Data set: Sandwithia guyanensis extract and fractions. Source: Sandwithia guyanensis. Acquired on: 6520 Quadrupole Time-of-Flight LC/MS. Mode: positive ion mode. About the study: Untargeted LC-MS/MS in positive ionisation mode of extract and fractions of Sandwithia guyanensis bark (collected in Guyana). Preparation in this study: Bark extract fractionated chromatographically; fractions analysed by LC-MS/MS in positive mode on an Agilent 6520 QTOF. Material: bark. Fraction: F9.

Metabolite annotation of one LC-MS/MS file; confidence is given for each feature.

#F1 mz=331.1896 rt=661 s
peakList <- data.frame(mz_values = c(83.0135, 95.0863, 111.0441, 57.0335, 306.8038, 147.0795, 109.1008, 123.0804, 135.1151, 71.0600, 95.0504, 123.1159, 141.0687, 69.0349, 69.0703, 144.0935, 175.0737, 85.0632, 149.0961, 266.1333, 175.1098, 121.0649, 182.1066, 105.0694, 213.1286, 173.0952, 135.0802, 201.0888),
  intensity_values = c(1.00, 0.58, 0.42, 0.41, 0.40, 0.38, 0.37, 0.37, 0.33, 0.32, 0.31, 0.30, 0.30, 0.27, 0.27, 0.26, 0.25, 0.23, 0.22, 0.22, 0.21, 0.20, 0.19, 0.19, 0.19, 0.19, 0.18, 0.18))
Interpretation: Composition C20H27O4+; not identified further. (p = 0.95).
Ranked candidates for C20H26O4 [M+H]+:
- 0.13 17-hydroxyjolkinolide A, CC1(C)CCCC2(C)C1CCC13OC1C1=C(CO)C(=O)OC1=CC23
- 0.03 CC1=CC(=O)C2C(C)(C)CCCC2(C)C1C=CC1=CC(O)OC1=O
- 0.84 not listed
Peaks:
- m/z 57.0335 C3H5O+
- m/z 69.0703 C5H9+
- m/z 83.0135 C4H3O2+
- m/z 95.0863 C7H11+
- m/z 105.0694 C8H9+
- m/z 109.1008 C8H13+
- m/z 111.0441 C6H7O2+
- m/z 121.0649 C8H9O+
- m/z 123.0804 C8H11O+
- m/z 123.1159 C9H15+
- m/z 135.0802 C9H11O+
- m/z 144.0935 C11H12+•
- m/z 149.0961 C10H13O+
- m/z 173.0952 C12H13O+

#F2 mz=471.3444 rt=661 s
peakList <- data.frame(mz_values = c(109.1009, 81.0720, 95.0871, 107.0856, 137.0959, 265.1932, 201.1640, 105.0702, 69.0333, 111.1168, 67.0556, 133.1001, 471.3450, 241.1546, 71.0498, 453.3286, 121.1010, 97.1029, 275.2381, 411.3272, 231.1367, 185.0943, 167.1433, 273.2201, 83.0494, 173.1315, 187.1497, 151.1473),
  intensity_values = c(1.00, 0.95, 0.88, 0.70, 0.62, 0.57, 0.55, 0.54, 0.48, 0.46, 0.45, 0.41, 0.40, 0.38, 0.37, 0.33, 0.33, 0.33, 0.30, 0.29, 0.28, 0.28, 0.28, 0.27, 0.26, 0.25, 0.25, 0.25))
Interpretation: Composition C30H47O4+; not identified further. Likely class: Prenol lipids. (p = 0.99).
Peaks:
- m/z 69.0333 C4H5O+
- m/z 71.0498 C4H7O+
- m/z 83.0494 C5H7O+
- m/z 105.0702 C8H9+
- m/z 107.0856 C8H11+
- m/z 109.1009 C8H13+
- m/z 111.1168 C8H15+
- m/z 121.1010 C9H13+
- m/z 137.0959 C9H13O+
- m/z 151.1473 C11H19+
- m/z 167.1433 C11H19O+
- m/z 201.1640 C15H21+
- m/z 275.2381 C19H31O+
- m/z 411.3272 C28H43O2+ loss of C2H4O2
- m/z 471.3450 precursor

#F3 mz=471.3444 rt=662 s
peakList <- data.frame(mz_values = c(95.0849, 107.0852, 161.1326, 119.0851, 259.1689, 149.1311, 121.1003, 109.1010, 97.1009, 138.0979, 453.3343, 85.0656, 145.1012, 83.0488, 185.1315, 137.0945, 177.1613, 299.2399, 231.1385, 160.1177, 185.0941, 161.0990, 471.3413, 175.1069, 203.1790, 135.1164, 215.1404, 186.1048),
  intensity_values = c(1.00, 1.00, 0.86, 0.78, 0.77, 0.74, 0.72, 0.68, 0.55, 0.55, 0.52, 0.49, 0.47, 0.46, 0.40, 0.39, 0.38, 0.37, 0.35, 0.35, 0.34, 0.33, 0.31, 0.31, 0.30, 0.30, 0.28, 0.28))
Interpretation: Composition C30H47O4+; not identified further. Likely class: Prenol lipids. (p = 1.00).
Ranked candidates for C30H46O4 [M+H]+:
- 0.04 enoxolone, CC1(C(=O)O)CCC2(C)CCC3(C)C(=CC(=O)C4C5(C)CCC(O)C(C)(C)C5CCC43C)C2C1
- 0.04 11-Keto-beta-boswellic acid, CC1CCC2(C)CCC3(C)C(=CC(=O)C4C5(C)CCC(O)C(C)(C(=O)O)C5CCC43C)C2C1C
- 0.04 Nigranoic acid, C=C(C)C1CCC2C3(C)CCC(C(C)CCC=C(C)C(=O)O)C3(C)CCC23CC13CCC(=O)O
- 0.88 not listed
Peaks:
- m/z 83.0488 C5H7O+
- m/z 85.0656 C5H9O+
- m/z 95.0849 C7H11+
- m/z 97.1009 C7H13+
- m/z 107.0852 C8H11+
- m/z 109.1010 C8H13+
- m/z 119.0851 C9H11+
- m/z 121.1003 C9H13+
- m/z 135.1164 C10H15+
- m/z 145.1012 C11H13+
- m/z 161.1326 C12H17+
- m/z 186.1048 C13H14O+•
- m/z 203.1790 C15H23+
- m/z 231.1385 C15H19O2+
- m/z 259.1689 C17H23O2+

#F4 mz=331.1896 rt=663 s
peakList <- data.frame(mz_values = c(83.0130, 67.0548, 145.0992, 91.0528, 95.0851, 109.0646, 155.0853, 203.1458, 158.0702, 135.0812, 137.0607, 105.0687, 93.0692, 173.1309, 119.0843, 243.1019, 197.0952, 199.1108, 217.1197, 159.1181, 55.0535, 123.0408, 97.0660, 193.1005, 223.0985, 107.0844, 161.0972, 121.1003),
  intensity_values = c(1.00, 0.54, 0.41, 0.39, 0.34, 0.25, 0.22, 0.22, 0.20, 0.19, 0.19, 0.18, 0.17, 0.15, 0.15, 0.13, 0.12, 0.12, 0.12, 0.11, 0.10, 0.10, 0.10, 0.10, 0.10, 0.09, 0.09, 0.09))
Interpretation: Composition C20H27O4+; not identified further. (p = 0.94).
Peaks:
- m/z 55.0535 C4H7+
- m/z 67.0548 C5H7+
- m/z 83.0130 C4H3O2+
- m/z 93.0692 C7H9+
- m/z 95.0851 C7H11+
- m/z 109.0646 C7H9O+
- m/z 121.1003 C9H13+
- m/z 135.0812 C9H11O+
- m/z 137.0607 C8H9O2+
- m/z 155.0853 C12H11+
- m/z 243.1019 C15H15O3+ loss of C5H12O

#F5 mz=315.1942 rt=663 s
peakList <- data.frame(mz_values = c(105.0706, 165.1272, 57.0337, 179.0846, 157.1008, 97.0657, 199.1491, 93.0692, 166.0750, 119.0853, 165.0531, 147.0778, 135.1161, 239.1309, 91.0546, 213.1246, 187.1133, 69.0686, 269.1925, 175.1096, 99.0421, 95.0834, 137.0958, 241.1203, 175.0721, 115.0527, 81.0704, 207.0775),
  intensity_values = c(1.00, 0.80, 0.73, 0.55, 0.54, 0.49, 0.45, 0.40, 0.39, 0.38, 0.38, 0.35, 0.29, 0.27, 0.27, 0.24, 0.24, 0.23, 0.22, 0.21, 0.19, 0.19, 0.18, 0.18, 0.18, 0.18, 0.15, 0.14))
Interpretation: Composition C20H27O3+; not identified further. (p = 0.99).
Peaks:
- m/z 57.0337 C3H5O+
- m/z 81.0704 C6H9+
- m/z 91.0546 C7H7+
- m/z 93.0692 C7H9+
- m/z 97.0657 C6H9O+
- m/z 105.0706 C8H9+
- m/z 119.0853 C9H11+
- m/z 135.1161 C10H15+
- m/z 137.0958 C9H13O+
- m/z 157.1008 C12H13+
- m/z 165.1272 C11H17O+
- m/z 199.1491 C15H19+

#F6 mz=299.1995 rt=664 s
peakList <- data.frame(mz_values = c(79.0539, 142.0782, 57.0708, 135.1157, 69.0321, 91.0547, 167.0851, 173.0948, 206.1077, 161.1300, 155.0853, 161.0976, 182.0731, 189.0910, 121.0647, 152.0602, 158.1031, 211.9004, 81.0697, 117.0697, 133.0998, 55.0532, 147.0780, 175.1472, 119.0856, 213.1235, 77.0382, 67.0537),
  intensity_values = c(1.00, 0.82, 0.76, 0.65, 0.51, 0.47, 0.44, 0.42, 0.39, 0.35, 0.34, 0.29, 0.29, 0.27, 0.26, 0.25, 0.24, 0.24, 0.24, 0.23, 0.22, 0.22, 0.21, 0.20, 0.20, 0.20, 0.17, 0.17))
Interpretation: Composition C20H27O2+; not identified further. (p = 0.98).
Ranked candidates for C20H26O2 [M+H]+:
- 0.09 Norethindrone, C#CC1(O)CCC2C3CCC4=CC(=O)CCC4C3CCC21C
- 0.06 Norethynodrel, C#CC1(O)CCC2C3CCC4=C(CCC(=O)C4)C3CCC21C
- 0.04 6-Methylenetestosterone, C=C1CC2C(CCC3(C)C(O)CCC23)C2(C)C=CC(=O)C=C12
- 0.81 not listed
Peaks:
- m/z 57.0708 C4H9+
- m/z 67.0537 C5H7+
- m/z 77.0382 C6H5+
- m/z 79.0539 C6H7+
- m/z 81.0697 C6H9+
- m/z 91.0547 C7H7+
- m/z 117.0697 C9H9+
- m/z 119.0856 C9H11+
- m/z 121.0647 C8H9O+
- m/z 142.0782 C11H10+•
- m/z 155.0853 C12H11+
- m/z 167.0851 C13H11+
- m/z 182.0731 C13H10O+•
- m/z 189.0910 C12H13O2+

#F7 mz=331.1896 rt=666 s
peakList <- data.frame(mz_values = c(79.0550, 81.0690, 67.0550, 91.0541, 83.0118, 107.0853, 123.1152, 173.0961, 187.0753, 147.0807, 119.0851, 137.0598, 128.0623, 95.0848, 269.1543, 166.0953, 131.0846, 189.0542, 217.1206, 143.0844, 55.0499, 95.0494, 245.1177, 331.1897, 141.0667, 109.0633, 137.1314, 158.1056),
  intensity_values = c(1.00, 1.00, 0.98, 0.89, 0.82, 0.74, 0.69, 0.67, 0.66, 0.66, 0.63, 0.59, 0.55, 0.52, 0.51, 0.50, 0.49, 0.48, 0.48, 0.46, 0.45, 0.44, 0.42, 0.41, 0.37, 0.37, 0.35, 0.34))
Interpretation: Composition C20H27O4+; not identified further. (p = 0.97).
Peaks:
- m/z 67.0550 C5H7+
- m/z 79.0550 C6H7+
- m/z 81.0690 C6H9+
- m/z 83.0118 C4H3O2+
- m/z 91.0541 C7H7+
- m/z 95.0494 C6H7O+
- m/z 95.0848 C7H11+
- m/z 107.0853 C8H11+
- m/z 119.0851 C9H11+
- m/z 128.0623 C10H8+•
- m/z 137.0598 C8H9O2+
- m/z 147.0807 C10H11O+
- m/z 173.0961 C12H13O+
- m/z 187.0753 C12H11O2+
- m/z 189.0542 C11H9O3+
- m/z 245.1177 C15H17O3+ loss of C5H10O
- m/z 269.1543 C18H21O2+ loss of C2H6O2
- m/z 331.1897 precursor

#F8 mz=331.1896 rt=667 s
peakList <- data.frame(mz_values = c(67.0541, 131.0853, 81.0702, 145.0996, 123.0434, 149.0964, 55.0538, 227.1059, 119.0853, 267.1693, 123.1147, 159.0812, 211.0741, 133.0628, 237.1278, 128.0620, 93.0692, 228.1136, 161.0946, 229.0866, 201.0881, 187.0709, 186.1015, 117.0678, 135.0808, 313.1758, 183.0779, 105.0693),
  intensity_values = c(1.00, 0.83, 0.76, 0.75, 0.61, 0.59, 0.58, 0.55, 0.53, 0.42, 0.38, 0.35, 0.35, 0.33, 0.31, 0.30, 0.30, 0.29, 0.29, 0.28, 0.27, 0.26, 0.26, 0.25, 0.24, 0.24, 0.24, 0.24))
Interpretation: Likely formula C20H26O4 ([M+H]+, ion C20H27O4+). (p = 0.71).
Ranked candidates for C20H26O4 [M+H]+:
- 0.15 Jolkinolide B, CC1=C2C3OC34CCC3C(C)(C)CCCC3(C)C4C3OC23OC1=O
- 0.85 not listed
Peaks:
- m/z 55.0538 C4H7+
- m/z 67.0541 C5H7+
- m/z 81.0702 C6H9+
- m/z 93.0692 C7H9+
- m/z 105.0693 C8H9+
- m/z 119.0853 C9H11+
- m/z 123.0434 C7H7O2+
- m/z 128.0620 C10H8+•
- m/z 131.0853 C10H11+
- m/z 135.0808 C9H11O+
- m/z 149.0964 C10H13O+
- m/z 159.0812 C11H11O+
- m/z 227.1059 C15H15O2+
- m/z 228.1136 C15H16O2+•
- m/z 229.0866 C14H13O3+
- m/z 237.1278 C17H17O+ loss of C3H10O3

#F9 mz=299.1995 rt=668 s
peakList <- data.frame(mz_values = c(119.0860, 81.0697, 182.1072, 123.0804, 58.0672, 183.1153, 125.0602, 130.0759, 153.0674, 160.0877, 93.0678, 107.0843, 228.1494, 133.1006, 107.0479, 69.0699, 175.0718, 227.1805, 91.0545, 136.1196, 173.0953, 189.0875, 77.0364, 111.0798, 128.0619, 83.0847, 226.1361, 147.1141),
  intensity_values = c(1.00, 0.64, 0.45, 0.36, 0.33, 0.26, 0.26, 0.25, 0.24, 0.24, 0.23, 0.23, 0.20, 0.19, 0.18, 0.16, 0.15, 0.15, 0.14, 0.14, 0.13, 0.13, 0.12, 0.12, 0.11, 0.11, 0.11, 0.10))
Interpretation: Composition C20H27O2+; not identified further. (p = 0.97).
Ranked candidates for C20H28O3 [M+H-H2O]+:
- 0.09 5,6-epoxyretinoate, CC(C=CC12OC1(C)CCCC2(C)C)=CC=CC(C)=CC(=O)O
- 0.04 hydroxyretinoate, CC(C=CC1=C(C)C(O)CCC1(C)C)=CC=CC(C)=CC(=O)O
- 0.87 not listed
Peaks:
- m/z 69.0699 C5H9+
- m/z 81.0697 C6H9+
- m/z 83.0847 C6H11+
- m/z 91.0545 C7H7+
- m/z 111.0798 C7H11O+
- m/z 119.0860 C9H11+
- m/z 123.0804 C8H11O+
- m/z 125.0602 C7H9O2+
- m/z 128.0619 C10H8+•
- m/z 133.1006 C10H13+
- m/z 160.0877 C11H12O+•
- m/z 173.0953 C12H13O+
- m/z 226.1361 C16H18O+•
- m/z 227.1805 C17H23+ loss of C3H4O2

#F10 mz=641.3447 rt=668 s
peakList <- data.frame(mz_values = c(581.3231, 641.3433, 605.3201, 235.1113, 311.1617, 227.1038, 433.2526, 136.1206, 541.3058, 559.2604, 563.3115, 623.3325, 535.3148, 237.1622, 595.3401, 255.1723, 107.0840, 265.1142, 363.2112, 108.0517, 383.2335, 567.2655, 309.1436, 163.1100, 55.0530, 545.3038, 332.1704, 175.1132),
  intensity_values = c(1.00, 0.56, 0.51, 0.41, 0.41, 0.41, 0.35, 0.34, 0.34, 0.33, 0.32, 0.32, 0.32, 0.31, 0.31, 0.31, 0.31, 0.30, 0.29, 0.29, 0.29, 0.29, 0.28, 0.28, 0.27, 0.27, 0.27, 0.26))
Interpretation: Unknown.

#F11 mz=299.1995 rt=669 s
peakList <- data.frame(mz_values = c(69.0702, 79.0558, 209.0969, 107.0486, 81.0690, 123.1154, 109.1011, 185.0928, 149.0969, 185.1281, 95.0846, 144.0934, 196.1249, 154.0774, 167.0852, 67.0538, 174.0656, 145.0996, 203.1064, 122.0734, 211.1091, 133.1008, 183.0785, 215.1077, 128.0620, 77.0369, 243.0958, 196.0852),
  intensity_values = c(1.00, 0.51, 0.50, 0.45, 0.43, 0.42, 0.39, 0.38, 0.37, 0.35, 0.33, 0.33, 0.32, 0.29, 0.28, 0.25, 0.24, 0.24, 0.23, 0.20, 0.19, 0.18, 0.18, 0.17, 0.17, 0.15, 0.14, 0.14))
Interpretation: Composition C20H27O2+; not identified further. (p = 0.93).
Peaks:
- m/z 67.0538 C5H7+
- m/z 69.0702 C5H9+
- m/z 81.0690 C6H9+
- m/z 95.0846 C7H11+
- m/z 107.0486 C7H7O+
- m/z 109.1011 C8H13+
- m/z 122.0734 C8H10O+•
- m/z 128.0620 C10H8+•
- m/z 133.1008 C10H13+
- m/z 144.0934 C11H12+•
- m/z 149.0969 C10H13O+
- m/z 154.0774 C12H10+•
- m/z 167.0852 C13H11+
- m/z 196.1249 C15H16+•
- m/z 203.1064 C13H15O2+ loss of C7H12
- m/z 215.1077 C14H15O2+ loss of C6H12

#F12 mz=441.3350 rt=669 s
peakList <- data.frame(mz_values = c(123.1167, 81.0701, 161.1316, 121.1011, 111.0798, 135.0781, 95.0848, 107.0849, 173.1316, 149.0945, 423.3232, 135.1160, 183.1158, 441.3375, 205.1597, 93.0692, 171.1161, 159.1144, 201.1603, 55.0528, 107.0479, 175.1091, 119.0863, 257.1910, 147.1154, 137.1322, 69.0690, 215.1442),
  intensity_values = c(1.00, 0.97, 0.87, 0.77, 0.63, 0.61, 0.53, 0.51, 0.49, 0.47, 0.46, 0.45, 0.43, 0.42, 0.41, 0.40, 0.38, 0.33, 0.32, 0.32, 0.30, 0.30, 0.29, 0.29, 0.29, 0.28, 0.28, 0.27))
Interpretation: Composition C29H45O3+; not identified further. (p = 0.98).
Peaks:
- m/z 69.0690 C5H9+
- m/z 81.0701 C6H9+
- m/z 93.0692 C7H9+
- m/z 95.0848 C7H11+
- m/z 107.0849 C8H11+
- m/z 111.0798 C7H11O+
- m/z 119.0863 C9H11+
- m/z 121.1011 C9H13+
- m/z 123.1167 C9H15+
- m/z 135.1160 C10H15+
- m/z 137.1322 C10H17+
- m/z 161.1316 C12H17+
- m/z 171.1161 C13H15+
- m/z 173.1316 C13H17+
- m/z 205.1597 C14H21O+
- m/z 257.1910 C18H25O+
- m/z 441.3375 precursor

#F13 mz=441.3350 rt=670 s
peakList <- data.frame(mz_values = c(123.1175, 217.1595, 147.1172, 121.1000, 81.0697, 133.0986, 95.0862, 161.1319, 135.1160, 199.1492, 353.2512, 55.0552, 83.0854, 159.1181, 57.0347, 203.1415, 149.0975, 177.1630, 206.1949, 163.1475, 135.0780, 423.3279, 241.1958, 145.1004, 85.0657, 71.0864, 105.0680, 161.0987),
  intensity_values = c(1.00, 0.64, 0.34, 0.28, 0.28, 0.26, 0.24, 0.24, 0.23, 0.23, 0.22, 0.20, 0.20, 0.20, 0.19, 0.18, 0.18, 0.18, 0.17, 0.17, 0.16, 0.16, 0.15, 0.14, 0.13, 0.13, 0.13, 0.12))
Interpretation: Composition C29H45O3+; not identified further. (p = 0.98).
Peaks:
- m/z 55.0552 C4H7+
- m/z 71.0864 C5H11+
- m/z 81.0697 C6H9+
- m/z 83.0854 C6H11+
- m/z 85.0657 C5H9O+
- m/z 95.0862 C7H11+
- m/z 123.1175 C9H15+
- m/z 135.1160 C10H15+
- m/z 145.1004 C11H13+
- m/z 147.1172 C11H15+
- m/z 161.1319 C12H17+
- m/z 163.1475 C12H19+
- m/z 177.1630 C13H21+
- m/z 199.1492 C15H19+
- m/z 217.1595 C15H21O+
- m/z 241.1958 C18H25+
- m/z 423.3279 C29H43O2+ loss of H2O

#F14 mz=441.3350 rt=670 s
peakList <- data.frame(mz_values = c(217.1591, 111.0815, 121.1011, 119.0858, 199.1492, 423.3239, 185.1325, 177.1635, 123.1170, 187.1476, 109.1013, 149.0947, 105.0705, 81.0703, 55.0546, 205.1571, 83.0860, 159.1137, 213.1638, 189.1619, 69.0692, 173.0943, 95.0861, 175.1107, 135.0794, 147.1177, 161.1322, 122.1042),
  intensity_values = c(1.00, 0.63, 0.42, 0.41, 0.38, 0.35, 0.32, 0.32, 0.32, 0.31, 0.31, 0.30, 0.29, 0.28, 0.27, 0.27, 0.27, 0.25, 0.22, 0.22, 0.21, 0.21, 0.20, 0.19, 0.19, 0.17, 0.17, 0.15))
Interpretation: Composition C29H45O3+; not identified further. (p = 0.97).
Peaks:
- m/z 55.0546 C4H7+
- m/z 69.0692 C5H9+
- m/z 81.0703 C6H9+
- m/z 83.0860 C6H11+
- m/z 95.0861 C7H11+
- m/z 105.0705 C8H9+
- m/z 109.1013 C8H13+
- m/z 119.0858 C9H11+
- m/z 121.1011 C9H13+
- m/z 123.1170 C9H15+
- m/z 147.1177 C11H15+
- m/z 161.1322 C12H17+
- m/z 177.1635 C13H21+
- m/z 185.1325 C14H17+
- m/z 187.1476 C14H19+
- m/z 199.1492 C15H19+
- m/z 213.1638 C16H21+
- m/z 217.1591 C15H21O+

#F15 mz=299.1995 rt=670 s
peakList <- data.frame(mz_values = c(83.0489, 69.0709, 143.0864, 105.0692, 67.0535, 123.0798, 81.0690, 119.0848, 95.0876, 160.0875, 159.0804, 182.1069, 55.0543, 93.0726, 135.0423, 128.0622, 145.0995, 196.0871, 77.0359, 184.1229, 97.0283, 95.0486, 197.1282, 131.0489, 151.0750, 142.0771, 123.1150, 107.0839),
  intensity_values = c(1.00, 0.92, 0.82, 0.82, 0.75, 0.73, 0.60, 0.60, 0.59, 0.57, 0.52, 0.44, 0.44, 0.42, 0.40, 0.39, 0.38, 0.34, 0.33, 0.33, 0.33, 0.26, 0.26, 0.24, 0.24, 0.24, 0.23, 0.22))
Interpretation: Composition C20H27O2+; not identified further. (p = 0.99).
Peaks:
- m/z 55.0543 C4H7+
- m/z 67.0535 C5H7+
- m/z 69.0709 C5H9+
- m/z 81.0690 C6H9+
- m/z 83.0489 C5H7O+
- m/z 95.0486 C6H7O+
- m/z 97.0283 C5H5O2+
- m/z 105.0692 C8H9+
- m/z 119.0848 C9H11+
- m/z 123.0798 C8H11O+
- m/z 128.0622 C10H8+•
- m/z 131.0489 C9H7O+
- m/z 142.0771 C11H10+•
- m/z 143.0864 C11H11+
- m/z 151.0750 C9H11O2+
- m/z 159.0804 C11H11O+
- m/z 160.0875 C11H12O+•

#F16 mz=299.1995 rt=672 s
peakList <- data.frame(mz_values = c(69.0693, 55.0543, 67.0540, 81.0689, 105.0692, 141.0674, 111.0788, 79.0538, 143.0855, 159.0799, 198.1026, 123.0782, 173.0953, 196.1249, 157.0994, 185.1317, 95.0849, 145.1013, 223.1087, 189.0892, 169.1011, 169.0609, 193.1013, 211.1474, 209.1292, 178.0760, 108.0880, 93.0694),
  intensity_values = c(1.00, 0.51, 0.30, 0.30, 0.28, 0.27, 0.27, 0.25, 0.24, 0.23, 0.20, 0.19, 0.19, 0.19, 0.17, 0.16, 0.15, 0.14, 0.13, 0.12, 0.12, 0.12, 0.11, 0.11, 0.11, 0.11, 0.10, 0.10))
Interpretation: Composition C20H27O2+; not identified further. (p = 0.91).
Peaks:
- m/z 55.0543 C4H7+
- m/z 67.0540 C5H7+
- m/z 69.0693 C5H9+
- m/z 79.0538 C6H7+
- m/z 93.0694 C7H9+
- m/z 95.0849 C7H11+
- m/z 105.0692 C8H9+
- m/z 143.0855 C11H11+
- m/z 145.1013 C11H13+
- m/z 159.0799 C11H11O+
- m/z 169.1011 C13H13+
- m/z 173.0953 C12H13O+
- m/z 185.1317 C14H17+
- m/z 196.1249 C15H16+•
- m/z 211.1474 C16H19+ loss of C4H8O2

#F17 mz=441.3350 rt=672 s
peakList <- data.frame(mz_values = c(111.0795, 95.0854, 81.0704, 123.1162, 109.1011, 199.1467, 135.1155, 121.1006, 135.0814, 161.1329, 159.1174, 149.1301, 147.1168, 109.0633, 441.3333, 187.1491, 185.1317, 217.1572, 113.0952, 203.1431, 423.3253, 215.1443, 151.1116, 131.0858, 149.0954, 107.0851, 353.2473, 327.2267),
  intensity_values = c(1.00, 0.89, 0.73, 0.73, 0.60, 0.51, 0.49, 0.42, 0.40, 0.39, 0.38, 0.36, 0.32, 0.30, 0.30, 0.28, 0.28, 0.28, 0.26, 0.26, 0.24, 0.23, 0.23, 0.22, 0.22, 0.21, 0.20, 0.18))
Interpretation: Composition C29H45O3+; not identified further. (p = 0.99).
Peaks:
- m/z 81.0704 C6H9+
- m/z 95.0854 C7H11+
- m/z 107.0851 C8H11+
- m/z 109.1011 C8H13+
- m/z 111.0795 C7H11O+
- m/z 113.0952 C7H13O+
- m/z 121.1006 C9H13+
- m/z 123.1162 C9H15+
- m/z 131.0858 C10H11+
- m/z 135.0814 C9H11O+
- m/z 147.1168 C11H15+
- m/z 149.0954 C10H13O+
- m/z 151.1116 C10H15O+
- m/z 159.1174 C12H15+
- m/z 161.1329 C12H17+
- m/z 185.1317 C14H17+
- m/z 187.1491 C14H19+
- m/z 203.1431 C14H19O+
- m/z 353.2473 C24H33O2+ loss of C5H12O
- m/z 423.3253 C29H43O2+ loss of H2O
- m/z 441.3333 precursor

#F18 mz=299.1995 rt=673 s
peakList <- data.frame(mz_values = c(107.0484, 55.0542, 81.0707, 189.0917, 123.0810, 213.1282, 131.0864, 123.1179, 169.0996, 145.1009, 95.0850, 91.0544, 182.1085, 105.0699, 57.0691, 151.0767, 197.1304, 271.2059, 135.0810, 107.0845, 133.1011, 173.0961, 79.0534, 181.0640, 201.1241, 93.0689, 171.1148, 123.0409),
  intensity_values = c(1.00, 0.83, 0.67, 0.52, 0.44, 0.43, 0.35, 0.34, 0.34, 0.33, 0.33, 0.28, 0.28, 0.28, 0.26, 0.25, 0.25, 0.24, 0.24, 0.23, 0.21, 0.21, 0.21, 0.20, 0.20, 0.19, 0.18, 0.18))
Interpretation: Composition C20H27O2+; not identified further. (p = 0.99).
Peaks:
- m/z 55.0542 C4H7+
- m/z 57.0691 C4H9+
- m/z 79.0534 C6H7+
- m/z 81.0707 C6H9+
- m/z 91.0544 C7H7+
- m/z 95.0850 C7H11+
- m/z 105.0699 C8H9+
- m/z 107.0484 C7H7O+
- m/z 123.0810 C8H11O+
- m/z 131.0864 C10H11+
- m/z 133.1011 C10H13+
- m/z 135.0810 C9H11O+
- m/z 145.1009 C11H13+
- m/z 173.0961 C12H13O+
- m/z 182.1085 C14H14+•
- m/z 189.0917 C12H13O2+
- m/z 213.1282 C15H17O+ loss of C5H10O
- m/z 271.2059 C19H27O+ loss of CO

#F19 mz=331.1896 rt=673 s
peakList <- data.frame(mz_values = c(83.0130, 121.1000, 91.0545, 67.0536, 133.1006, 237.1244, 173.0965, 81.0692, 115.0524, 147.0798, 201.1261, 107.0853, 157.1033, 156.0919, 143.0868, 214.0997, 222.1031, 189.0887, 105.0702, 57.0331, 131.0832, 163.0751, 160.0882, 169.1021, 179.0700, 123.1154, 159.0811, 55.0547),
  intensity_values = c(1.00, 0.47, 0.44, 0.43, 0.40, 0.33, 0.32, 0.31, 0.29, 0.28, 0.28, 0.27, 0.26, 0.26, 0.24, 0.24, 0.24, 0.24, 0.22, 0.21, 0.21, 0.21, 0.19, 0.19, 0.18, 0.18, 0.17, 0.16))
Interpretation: Composition C20H27O4+; not identified further. (p = 0.95).
Peaks:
- m/z 55.0547 C4H7+
- m/z 57.0331 C3H5O+
- m/z 67.0536 C5H7+
- m/z 81.0692 C6H9+
- m/z 83.0130 C4H3O2+
- m/z 91.0545 C7H7+
- m/z 105.0702 C8H9+
- m/z 107.0853 C8H11+
- m/z 133.1006 C10H13+
- m/z 147.0798 C10H11O+
- m/z 159.0811 C11H11O+
- m/z 160.0882 C11H12O+•
- m/z 163.0751 C10H11O2+
- m/z 169.1021 C13H13+
- m/z 173.0965 C12H13O+
- m/z 179.0700 C10H11O3+
- m/z 214.0997 C14H14O2+•

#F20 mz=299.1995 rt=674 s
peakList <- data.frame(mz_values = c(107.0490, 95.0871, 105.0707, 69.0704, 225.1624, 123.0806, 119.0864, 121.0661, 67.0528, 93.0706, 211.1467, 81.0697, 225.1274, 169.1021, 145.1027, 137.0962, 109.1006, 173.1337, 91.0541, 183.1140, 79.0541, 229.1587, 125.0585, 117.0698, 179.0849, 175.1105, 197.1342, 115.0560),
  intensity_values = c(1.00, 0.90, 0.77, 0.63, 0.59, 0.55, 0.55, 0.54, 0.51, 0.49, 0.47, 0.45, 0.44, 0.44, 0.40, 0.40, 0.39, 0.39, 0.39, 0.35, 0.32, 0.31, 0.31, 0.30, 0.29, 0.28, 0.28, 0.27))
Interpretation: Composition C20H27O2+; not identified further. (p = 0.95).
Peaks:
- m/z 69.0704 C5H9+
- m/z 79.0541 C6H7+
- m/z 81.0697 C6H9+
- m/z 91.0541 C7H7+
- m/z 93.0706 C7H9+
- m/z 105.0707 C8H9+
- m/z 107.0490 C7H7O+
- m/z 109.1006 C8H13+
- m/z 117.0698 C9H9+
- m/z 119.0864 C9H11+
- m/z 123.0806 C8H11O+
- m/z 137.0962 C9H13O+
- m/z 169.1021 C13H13+
- m/z 225.1274 C16H17O+ loss of C4H10O
- m/z 229.1587 C16H21O+ loss of C4H6O

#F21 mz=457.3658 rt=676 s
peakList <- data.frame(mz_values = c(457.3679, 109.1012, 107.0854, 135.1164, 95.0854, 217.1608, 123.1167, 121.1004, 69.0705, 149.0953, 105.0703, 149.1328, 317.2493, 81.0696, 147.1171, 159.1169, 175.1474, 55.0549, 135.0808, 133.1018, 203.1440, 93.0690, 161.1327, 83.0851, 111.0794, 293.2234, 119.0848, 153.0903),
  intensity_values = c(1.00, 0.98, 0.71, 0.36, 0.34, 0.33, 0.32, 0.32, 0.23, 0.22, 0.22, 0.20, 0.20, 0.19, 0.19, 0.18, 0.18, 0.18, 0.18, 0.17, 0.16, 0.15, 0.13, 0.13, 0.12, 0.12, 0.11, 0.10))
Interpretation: Likely formula C30H48O3 ([M+H]+, ion C30H49O3+). (p = 0.83).
Ranked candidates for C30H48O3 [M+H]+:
- 0.06 CC12CCC3C(C)(C)C(O)CCC3(C)C1CCC1C(=CC(=O)C3C(C)(C)C(O)CCC13C)C2
- 0.04 2h-ganoderic aldehyde a, CC(=CCCC(C)C1CCC2(C)C3=C(C(=O)CC12C)C1(C)CCC(O)C(C)(C)C1CC3)CO
- 0.90 not listed
Peaks:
- m/z 55.0549 C4H7+
- m/z 69.0705 C5H9+
- m/z 81.0696 C6H9+
- m/z 83.0851 C6H11+
- m/z 93.0690 C7H9+
- m/z 95.0854 C7H11+
- m/z 105.0703 C8H9+
- m/z 107.0854 C8H11+
- m/z 109.1012 C8H13+
- m/z 119.0848 C9H11+
- m/z 121.1004 C9H13+
- m/z 123.1167 C9H15+
- m/z 133.1018 C10H13+
- m/z 135.0808 C9H11O+
- m/z 135.1164 C10H15+
- m/z 147.1171 C11H15+
- m/z 149.0953 C10H13O+
- m/z 149.1328 C11H17+
- m/z 153.0903 C9H13O2+
- m/z 159.1169 C12H15+
- m/z 161.1327 C12H17+
- m/z 175.1474 C13H19+
- m/z 203.1440 C14H19O+
- m/z 457.3679 precursor

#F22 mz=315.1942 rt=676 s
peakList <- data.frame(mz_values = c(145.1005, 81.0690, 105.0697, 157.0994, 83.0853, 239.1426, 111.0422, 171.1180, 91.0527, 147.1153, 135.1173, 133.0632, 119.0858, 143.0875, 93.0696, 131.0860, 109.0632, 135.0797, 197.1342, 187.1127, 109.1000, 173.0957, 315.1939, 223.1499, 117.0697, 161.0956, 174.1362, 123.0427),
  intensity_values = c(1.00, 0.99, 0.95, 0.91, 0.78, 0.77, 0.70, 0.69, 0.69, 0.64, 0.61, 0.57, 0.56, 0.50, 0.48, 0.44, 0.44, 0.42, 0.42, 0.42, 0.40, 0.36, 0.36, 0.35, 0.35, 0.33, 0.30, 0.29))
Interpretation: Composition C20H27O3+; not identified further. (p = 1.00).
Peaks:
- m/z 81.0690 C6H9+
- m/z 83.0853 C6H11+
- m/z 93.0696 C7H9+
- m/z 105.0697 C8H9+
- m/z 117.0697 C9H9+
- m/z 119.0858 C9H11+
- m/z 131.0860 C10H11+
- m/z 135.0797 C9H11O+
- m/z 135.1173 C10H15+
- m/z 145.1005 C11H13+
- m/z 161.0956 C11H13O+
- m/z 173.0957 C12H13O+
- m/z 187.1127 C13H15O+
- m/z 239.1426 C17H19O+ loss of C3H8O2
- m/z 315.1939 precursor
